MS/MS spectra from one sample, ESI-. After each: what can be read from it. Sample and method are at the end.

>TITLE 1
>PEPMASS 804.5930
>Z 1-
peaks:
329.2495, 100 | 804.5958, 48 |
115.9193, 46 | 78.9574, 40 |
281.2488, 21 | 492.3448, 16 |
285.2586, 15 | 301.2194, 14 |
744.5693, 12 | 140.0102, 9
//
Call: Composition C47H83NO7P-; not identified further. RT 13.7 min. CE 40.
Peak formulas, by exact mass: 281.2488 = C18H33O2-; 285.2586 = C21H33-; 492.3448 = C25H51NO6P-; 744.5693 = C45H79NO5P- (C2H4O2 lost); 804.5958 = precursor

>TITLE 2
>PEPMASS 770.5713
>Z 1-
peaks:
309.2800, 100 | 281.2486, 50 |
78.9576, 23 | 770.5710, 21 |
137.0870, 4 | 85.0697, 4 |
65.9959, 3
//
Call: C43H81NO8P-; most likely C43H82NO8P as [M-H]-. No structure assigned. Likely class: Glycerophospholipids. RT 13.0 min. CE 40.
Peak formulas, by exact mass: 281.2486 = C18H33O2-; 309.2800 = C20H37O2-; 770.5710 = precursor

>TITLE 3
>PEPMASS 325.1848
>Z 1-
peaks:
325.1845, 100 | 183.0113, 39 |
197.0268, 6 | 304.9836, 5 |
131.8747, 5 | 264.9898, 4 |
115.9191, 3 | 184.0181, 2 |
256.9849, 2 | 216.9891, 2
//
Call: C18H29O3S-; most likely C18H30O3S as [M-H]-. No structure assigned. Likely class: Benzene and substituted derivatives. RT 13.1 min. CE 40.
Candidates for C18H30O3S [M-H]-, with the chance of each: 4-dodecan-3-ylbenzenesulfonic acid, CCCCCCCCCC(CC)c1ccc(S(=O)(=O)O)cc1: 0.14; 4-dodecan-6-ylbenzenesulfonic acid, CCCCCCC(CCCCC)c1ccc(S(=O)(=O)O)cc1: 0.07; 3-dodecan-3-ylbenzenesulfonic acid, CCCCCCCCCC(CC)c1cccc(S(=O)(=O)O)c1: 0.05; 4-dodecan-2-ylbenzenesulfonic acid, CCCCCCCCCCC(C)c1ccc(S(=O)(=O)O)cc1: 0.05; other: 0.69
Peak formulas, by exact mass: 183.0113 = C8H7O3S-; 197.0268 = C9H9O3S-; 325.1845 = precursor

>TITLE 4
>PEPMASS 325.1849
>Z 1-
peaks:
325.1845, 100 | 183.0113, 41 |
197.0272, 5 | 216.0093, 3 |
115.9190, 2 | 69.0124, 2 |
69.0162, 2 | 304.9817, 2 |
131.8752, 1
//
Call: C18H29O3S-; most likely C18H30O3S as [M-H]-. No structure assigned. Likely class: Benzene and substituted derivatives. RT 16.2 min. CE 40.
Candidates for C18H30O3S [M-H]-, with the chance of each: 4-dodecan-3-ylbenzenesulfonic acid, CCCCCCCCCC(CC)c1ccc(S(=O)(=O)O)cc1: 0.18; 4-dodecan-6-ylbenzenesulfonic acid, CCCCCCC(CCCCC)c1ccc(S(=O)(=O)O)cc1: 0.07; 3-dodecan-3-ylbenzenesulfonic acid, CCCCCCCCCC(CC)c1cccc(S(=O)(=O)O)c1: 0.05; 4-dodecan-2-ylbenzenesulfonic acid, CCCCCCCCCCC(C)c1ccc(S(=O)(=O)O)cc1: 0.05; other: 0.65
Peak formulas, by exact mass: 183.0113 = C8H7O3S-; 197.0272 = C9H9O3S-; 325.1845 = precursor

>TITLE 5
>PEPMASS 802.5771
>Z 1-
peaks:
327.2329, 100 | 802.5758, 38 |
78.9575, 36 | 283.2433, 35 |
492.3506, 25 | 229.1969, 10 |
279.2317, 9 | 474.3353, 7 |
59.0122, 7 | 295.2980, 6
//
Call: C47H81NO7P-; most likely C47H82NO7P as [M-H]-. No structure assigned. Likely class: Glycerophospholipids. RT 13.4 min. CE 40.
Peak formulas, by exact mass: 279.2317 = C18H31O2-; 283.2433 = C21H31-; 327.2329 = C22H31O2-; 474.3353 = C25H49NO5P-; 802.5758 = precursor

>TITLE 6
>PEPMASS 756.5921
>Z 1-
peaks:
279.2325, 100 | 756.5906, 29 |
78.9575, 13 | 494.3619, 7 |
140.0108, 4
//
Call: C43H83NO7P-; most likely C43H84NO7P as [M-H]-. No structure assigned. RT 13.7 min. CE 40.
Peak formulas, by exact mass: 279.2325 = C18H31O2-; 494.3619 = C25H53NO6P-; 756.5906 = precursor

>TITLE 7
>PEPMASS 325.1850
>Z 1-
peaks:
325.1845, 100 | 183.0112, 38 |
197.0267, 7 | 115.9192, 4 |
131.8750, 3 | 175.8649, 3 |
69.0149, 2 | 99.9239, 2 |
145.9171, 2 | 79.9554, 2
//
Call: C18H29O3S-; most likely C18H30O3S as [M-H]-. No structure assigned. Likely class: Benzene and substituted derivatives. RT 16.5 min. CE 40.
Candidates for C18H30O3S [M-H]-, with the chance of each: 4-dodecan-3-ylbenzenesulfonic acid, CCCCCCCCCC(CC)c1ccc(S(=O)(=O)O)cc1: 0.18; 4-dodecan-6-ylbenzenesulfonic acid, CCCCCCC(CCCCC)c1ccc(S(=O)(=O)O)cc1: 0.07; 3-dodecan-3-ylbenzenesulfonic acid, CCCCCCCCCC(CC)c1cccc(S(=O)(=O)O)c1: 0.05; 4-dodecan-2-ylbenzenesulfonic acid, CCCCCCCCCCC(C)c1ccc(S(=O)(=O)O)cc1: 0.05; other: 0.65
Peak formulas, by exact mass: 183.0112 = C8H7O3S-; 197.0267 = C9H9O3S-; 325.1845 = precursor

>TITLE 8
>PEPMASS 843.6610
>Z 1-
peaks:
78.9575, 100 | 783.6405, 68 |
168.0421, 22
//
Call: Lipid: SM 41:2;O2 (C46H91N2O6P, [M+HCOO]-). RT 13.1 min. CE 40.
Peak formulas, by exact mass: 168.0421 = C4H11NO4P-

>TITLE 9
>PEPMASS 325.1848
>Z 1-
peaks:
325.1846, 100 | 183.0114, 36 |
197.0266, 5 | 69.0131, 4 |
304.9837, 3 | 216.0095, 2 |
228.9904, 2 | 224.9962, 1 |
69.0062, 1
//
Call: C18H29O3S-; most likely C18H30O3S as [M-H]-. No structure assigned. Likely class: Benzene and substituted derivatives. RT 15.4 min. CE 40.
Candidates for C18H30O3S [M-H]-, with the chance of each: 4-dodecan-3-ylbenzenesulfonic acid, CCCCCCCCCC(CC)c1ccc(S(=O)(=O)O)cc1: 0.17; 4-dodecan-6-ylbenzenesulfonic acid, CCCCCCC(CCCCC)c1ccc(S(=O)(=O)O)cc1: 0.07; 3-dodecan-3-ylbenzenesulfonic acid, CCCCCCCCCC(CC)c1cccc(S(=O)(=O)O)c1: 0.05; 4-dodecan-2-ylbenzenesulfonic acid, CCCCCCCCCCC(C)c1ccc(S(=O)(=O)O)cc1: 0.05; other: 0.66
Peak formulas, by exact mass: 183.0114 = C8H7O3S-; 197.0266 = C9H9O3S-; 325.1846 = precursor

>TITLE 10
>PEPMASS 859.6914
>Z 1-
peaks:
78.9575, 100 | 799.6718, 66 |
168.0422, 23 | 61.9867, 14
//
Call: sphingomyelin; SM 42:1;O2; C47H95N2O6P; [M+HCOO]-. RT 14.0 min. CE 40.
Peak formulas, by exact mass: 168.0422 = C4H11NO4P-

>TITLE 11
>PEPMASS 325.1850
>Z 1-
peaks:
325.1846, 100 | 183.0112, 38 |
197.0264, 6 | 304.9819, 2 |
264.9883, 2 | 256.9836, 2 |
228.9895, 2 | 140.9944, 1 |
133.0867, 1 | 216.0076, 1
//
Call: C18H29O3S-; most likely C18H30O3S as [M-H]-. No structure assigned. Likely class: Benzene and substituted derivatives. RT 14.9 min. CE 40.
Candidates for C18H30O3S [M-H]-, with the chance of each: 4-dodecan-3-ylbenzenesulfonic acid, CCCCCCCCCC(CC)c1ccc(S(=O)(=O)O)cc1: 0.17; 4-dodecan-6-ylbenzenesulfonic acid, CCCCCCC(CCCCC)c1ccc(S(=O)(=O)O)cc1: 0.07; 3-dodecan-3-ylbenzenesulfonic acid, CCCCCCCCCC(CC)c1cccc(S(=O)(=O)O)c1: 0.05; 4-dodecan-2-ylbenzenesulfonic acid, CCCCCCCCCCC(C)c1ccc(S(=O)(=O)O)cc1: 0.05; other: 0.66
Peak formulas, by exact mass: 183.0112 = C8H7O3S-; 325.1846 = precursor

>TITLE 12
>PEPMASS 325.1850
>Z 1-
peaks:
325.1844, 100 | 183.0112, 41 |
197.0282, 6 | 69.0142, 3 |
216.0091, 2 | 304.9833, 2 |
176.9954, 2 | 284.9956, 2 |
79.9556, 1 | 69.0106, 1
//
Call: C18H29O3S-; most likely C18H30O3S as [M-H]-. No structure assigned. RT 15.2 min. CE 40.
Candidates for C18H30O3S [M-H]-, with the chance of each: 4-dodecan-3-ylbenzenesulfonic acid, CCCCCCCCCC(CC)c1ccc(S(=O)(=O)O)cc1: 0.18; 4-dodecan-6-ylbenzenesulfonic acid, CCCCCCC(CCCCC)c1ccc(S(=O)(=O)O)cc1: 0.07; 3-dodecan-3-ylbenzenesulfonic acid, CCCCCCCCCC(CC)c1cccc(S(=O)(=O)O)c1: 0.05; 4-dodecan-2-ylbenzenesulfonic acid, CCCCCCCCCCC(C)c1ccc(S(=O)(=O)O)cc1: 0.05; other: 0.65
Peak formulas, by exact mass: 183.0112 = C8H7O3S-; 197.0282 = C9H9O3S-; 325.1844 = precursor

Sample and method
Species: Mus musculus
Mass spectrometer: Thermo Q Exactive Plus Orbitrap
Sample: time: 3 days post-surgery; treatment: transverse aortic constriction; material: heart; genotype: Fgf21 floxed control (wild type); method: negative ion mode, reversed phase C18; timepoint: 3 Days
Data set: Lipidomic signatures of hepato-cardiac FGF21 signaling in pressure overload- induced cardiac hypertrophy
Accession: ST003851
